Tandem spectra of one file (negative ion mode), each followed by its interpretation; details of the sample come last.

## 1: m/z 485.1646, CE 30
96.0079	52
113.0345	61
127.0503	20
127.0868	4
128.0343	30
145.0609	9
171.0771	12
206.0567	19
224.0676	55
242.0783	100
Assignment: Ion formula C18H25N6O10-; adduct and structure open. Class: Carboxylic acids and derivatives. Retention time: 541 s.
Peaks: 96.0079 C4H2NO2-; 113.0345 C4H5N2O2-; 127.0503 C5H7N2O2-; 127.0868 C6H11N2O-; 128.0343 C5H6NO3-; 145.0609 C5H9N2O3-; 171.0771 C7H11N2O3-

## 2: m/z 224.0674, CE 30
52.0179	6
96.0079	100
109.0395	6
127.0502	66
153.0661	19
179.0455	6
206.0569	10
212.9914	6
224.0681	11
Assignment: Ion formula C9H10N3O4-; adduct and structure open. Class: Carboxylic acids and derivatives. Retention time: 541 s.
Peaks: 52.0179 C3H2N-; 96.0079 C4H2NO2-; 109.0395 C5H5N2O-; 127.0502 C5H7N2O2-; 153.0661 C7H9N2O2-; 179.0455 C8H7N2O3-; 224.0681 C9H10N3O4- precursor

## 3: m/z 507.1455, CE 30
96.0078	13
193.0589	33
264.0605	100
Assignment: Ion formula C18H24N6NaO10-; adduct and structure open. This ion alone may not settle the call. Retention time: 541 s.
Peaks: 96.0078 C4H2NO2-

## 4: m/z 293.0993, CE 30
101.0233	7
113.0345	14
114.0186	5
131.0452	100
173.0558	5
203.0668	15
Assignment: C10H17N2O8-; most likely C10H18N2O8 as [M-H]-. No structure assigned. Retention time: 546 s.
Possible structures for C10H18N2O8 [M-H]- (probability): NC(=O)CC(N)C(=O)OCC1OC(O)C(O)C(O)C1O: 8%; NC(=O)CC(N)C(=O)OCC(=O)C(O)C(O)C(O)CO: 6%; none of these: 86%
Peaks: 101.0233 C4H5O3-; 113.0345 C4H5N2O2-; 114.0186 C4H4NO3-; 131.0452 C4H7N2O3-; 173.0558 C6H9N2O4-; 203.0668 C7H11N2O5-

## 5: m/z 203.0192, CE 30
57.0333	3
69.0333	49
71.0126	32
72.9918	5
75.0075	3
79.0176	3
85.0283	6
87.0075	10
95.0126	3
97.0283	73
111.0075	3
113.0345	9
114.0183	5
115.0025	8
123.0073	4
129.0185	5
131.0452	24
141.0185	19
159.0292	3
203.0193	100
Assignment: Ion formula C7H7O7-; adduct and structure open. Retention time: 548 s.
Peaks: 69.0333 C4H5O-; 71.0126 C3H3O2-; 72.9918 C2HO3-; 79.0176 C5H3O-; 85.0283 C4H5O2-; 87.0075 C3H3O3-; 95.0126 C5H3O2-; 97.0283 C5H5O2-; 111.0075 C5H3O3-; 115.0025 C4H3O4-; 129.0185 C5H5O4-; 141.0185 C6H5O4-; 203.0193 C7H7O7- precursor

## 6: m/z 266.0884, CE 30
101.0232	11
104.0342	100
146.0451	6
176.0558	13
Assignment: Ion formula C9H16NO8-; adduct and structure open. Retention time: 555 s.
Peaks: 101.0232 C4H5O3-; 104.0342 C3H6NO3-; 146.0451 C5H8NO4-; 176.0558 C6H10NO5-

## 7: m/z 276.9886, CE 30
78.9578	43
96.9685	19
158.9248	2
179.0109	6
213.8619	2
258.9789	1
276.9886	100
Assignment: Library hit: 3-Methyl-1,2,3,4-tetrahydroxybutane-1,3-cyclic bisphosphate; C5H12O9P2; [M-H]-; OCC1(C)OP(=O)(O)OP(=O)(O)OCC1O. Class: Organic oxygen compounds > Organic oxoanionic compounds. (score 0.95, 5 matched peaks). Retention time: 558 s.
Peaks: 78.9578 O3P- metaphosphate; 96.9685 H2O4P- dihydrogen phosphate; 158.9248 HO6P2-; 179.0109 C5H8O5P-; 276.9886 C5H11O9P2- precursor

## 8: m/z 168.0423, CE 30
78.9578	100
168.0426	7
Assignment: C4H11NO4P-; most likely C4H12NO4P as [M-H]-. No structure assigned. Class: Organic phosphoric acids and derivatives. Retention time: 561 s.
Possible structures for C4H12NO4P [M-H]- (probability): Demanyl phosphate, CN(C)CCOP(=O)(O)O: 41%; (2-amino-2-methylpropyl) dihydrogen phosphate, CC(C)(N)COP(=O)(O)O: 6%; none of these: 53%
Peaks: 78.9578 O3P-; 168.0426 C4H11NO4P- precursor

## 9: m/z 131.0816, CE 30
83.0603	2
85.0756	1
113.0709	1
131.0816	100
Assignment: Ion formula C5H11N2O2-; adduct and structure open. Class: Carboxylic acids and derivatives. Retention time: 564 s.
Peaks: 83.0603 C4H7N2-; 85.0756 C4H9N2-; 113.0709 C5H9N2O-; 131.0816 C5H11N2O2- precursor

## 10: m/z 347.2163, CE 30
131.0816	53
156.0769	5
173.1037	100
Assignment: Ion formula C12H27N8O4-; adduct and structure open. Class: Carboxylic acids and derivatives. Retention time: 564 s.
Peaks: 131.0816 C5H11N2O2-; 156.0769 C6H10N3O2-; 173.1037 C6H13N4O2-

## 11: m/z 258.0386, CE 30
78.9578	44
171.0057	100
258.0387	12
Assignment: Ion formula C6H13NO8P-; adduct and structure open. Class: Glycerophospholipids. Retention time: 573 s.
Peaks: 78.9578 O3P-; 171.0057 C3H8O6P-; 258.0387 C6H13NO8P- precursor

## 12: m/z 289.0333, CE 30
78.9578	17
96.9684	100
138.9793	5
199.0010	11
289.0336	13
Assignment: C7H14O10P-; most likely C7H15O10P as [M-H]-. No structure assigned. Class: Organooxygen compounds. Retention time: 575 s.
Possible structures for C7H15O10P [M-H]- (probability): O=CC(O)C(O)C(O)C(O)C(O)COP(=O)(O)O: 11%; O=P(O)(O)OCC1OC(O)(CO)C(O)C(O)C1O: 6%; none of these: 83%
Peaks: 78.9578 O3P-; 96.9684 H2O4P-; 138.9793 C2H4O5P-; 199.0010 C4H8O7P-; 289.0336 C7H14O10P- precursor

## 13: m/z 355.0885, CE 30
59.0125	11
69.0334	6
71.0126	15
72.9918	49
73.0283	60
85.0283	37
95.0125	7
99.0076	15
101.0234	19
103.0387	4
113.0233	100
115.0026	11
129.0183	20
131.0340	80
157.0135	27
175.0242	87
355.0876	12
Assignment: C12H19O12-; most likely C12H20O12 as [M-H]-. No structure assigned. Retention time: 581 s.
Peaks: 59.0125 C2H3O2-; 69.0334 C4H5O-; 71.0126 C3H3O2-; 72.9918 C2HO3-; 73.0283 C3H5O2-; 85.0283 C4H5O2-; 95.0125 C5H3O2-; 99.0076 C4H3O3-; 101.0234 C4H5O3-; 103.0387 C4H7O3-; 113.0233 C5H5O3-; 115.0026 C4H3O4-; 129.0183 C5H5O4-; 131.0340 C5H7O4-; 157.0135 C6H5O5-; 175.0242 C6H7O6-; 355.0876 C12H19O12- precursor

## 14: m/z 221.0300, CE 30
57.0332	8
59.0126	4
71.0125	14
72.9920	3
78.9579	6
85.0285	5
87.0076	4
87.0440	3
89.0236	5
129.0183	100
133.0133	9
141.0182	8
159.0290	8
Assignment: Ion formula C7H9O8-; adduct and structure open. Retention time: 582 s.
Peaks: 57.0332 C3H5O-; 71.0125 C3H3O2-; 85.0285 C4H5O2-; 89.0236 C3H5O3-; 129.0183 C5H5O4-; 133.0133 C4H5O5-; 141.0182 C6H5O4-; 159.0290 C6H7O5-

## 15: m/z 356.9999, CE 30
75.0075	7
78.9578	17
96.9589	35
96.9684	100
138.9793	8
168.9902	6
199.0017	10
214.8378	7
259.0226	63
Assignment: Ion formula C6H15O13P2-; adduct and structure open. Retention time: 582 s.
Peaks: 75.0075 C2H3O3-; 78.9578 O3P-; 96.9684 H2O4P-; 138.9793 C2H4O5P-; 168.9902 C3H6O6P-

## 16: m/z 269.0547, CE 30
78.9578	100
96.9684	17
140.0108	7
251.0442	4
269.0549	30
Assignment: C7H14N2O7P-; most likely C7H15N2O7P as [M-H]-. No structure assigned. Retention time: 587 s.
Possible structures for C7H15N2O7P [M-H]- (probability): NC(CCC(=O)NCCOP(=O)(O)O)C(=O)O (in silico): 18%; none of these: 82%
Peaks: 78.9578 O3P-; 96.9684 H2O4P-; 140.0108 C2H7NO4P-; 269.0549 C7H14N2O7P- precursor

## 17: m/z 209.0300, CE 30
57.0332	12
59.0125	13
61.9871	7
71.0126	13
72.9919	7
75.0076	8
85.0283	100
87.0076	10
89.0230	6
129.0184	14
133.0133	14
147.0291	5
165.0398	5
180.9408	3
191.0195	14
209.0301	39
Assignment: [M-H]-, C6H10O8, O=C(O)C(O)C(O)C(O)C(O)C(=O)O, Mucic acid [level 2]. (Organooxygen compounds). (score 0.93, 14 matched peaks). Retention time: 591 s.
Peaks: 57.0332 C3H5O-; 59.0125 C2H3O2- acetate or sugar cross-ring ion; 71.0126 C3H3O2-; 72.9919 C2HO3-; 75.0076 C2H3O3-; 85.0283 C4H5O2-; 87.0076 C3H3O3-; 89.0230 C3H5O3-; 129.0184 C5H5O4-; 133.0133 C4H5O5- (*C(O)C(O)C(O)C(=O)O); 147.0291 C5H7O5-; 209.0301 C6H9O8- precursor

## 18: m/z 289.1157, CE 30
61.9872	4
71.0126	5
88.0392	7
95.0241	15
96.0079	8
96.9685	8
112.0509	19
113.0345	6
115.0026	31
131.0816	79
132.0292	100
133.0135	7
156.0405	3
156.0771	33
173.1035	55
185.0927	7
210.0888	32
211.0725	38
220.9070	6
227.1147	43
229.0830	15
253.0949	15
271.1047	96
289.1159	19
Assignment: Putatively Argininosuccinic acid (C10H18N4O6, [M-H]-): N=C(NCCCC(N)C(=O)O)NC(CC(=O)O)C(=O)O. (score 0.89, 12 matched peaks). Retention time: 591 s.
Peaks: 88.0392 C3H6NO2-; 115.0026 C4H3O4- (*C(CC(=O)O)C(=O)O); 131.0816 C5H11N2O2- (*NCCCC(N)C(=O)O); 132.0292 C4H6NO4- (*NC(CC(=O)O)C(=O)O); 156.0771 C6H10N3O2- (*C(=N)NCCCC(N)C(=O)O); 173.1035 C6H13N4O2- (*NC(=N)NCCCC(N)C(=O)O); 185.0927 C8H13N2O3-; 289.1159 C10H17N4O6- precursor

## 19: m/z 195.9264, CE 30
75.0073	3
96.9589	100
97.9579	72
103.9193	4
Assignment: Not annotated. Retention time: 597 s.

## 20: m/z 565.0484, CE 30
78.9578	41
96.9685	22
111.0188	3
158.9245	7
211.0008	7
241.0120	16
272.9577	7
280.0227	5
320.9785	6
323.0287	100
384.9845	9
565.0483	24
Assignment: Uridine diphosphate glucose, C15H24N2O17P2, [M-H]-, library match (level 2). SMILES O=c1nc(O)ccn1C1OC(COP(=O)(O)OP(=O)(O)OC2OC(CO)C(O)C(O)C2O)C(O)C1O Stereochemistry is not determined. Retention time: 597 s.
Peaks: 78.9578 O3P-; 96.9685 H2O4P-; 111.0188 C4H3N2O2-; 565.0483 C15H23N2O17P2- precursor

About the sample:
Species: Arabidopsis thaliana
Acquired on: Thermo Q Exactive HF hybrid Orbitrap
Material: plant tissue
Method: HILIC amide, negative mode
Data set: Arabidopsis Nit1 knockout metabolomics
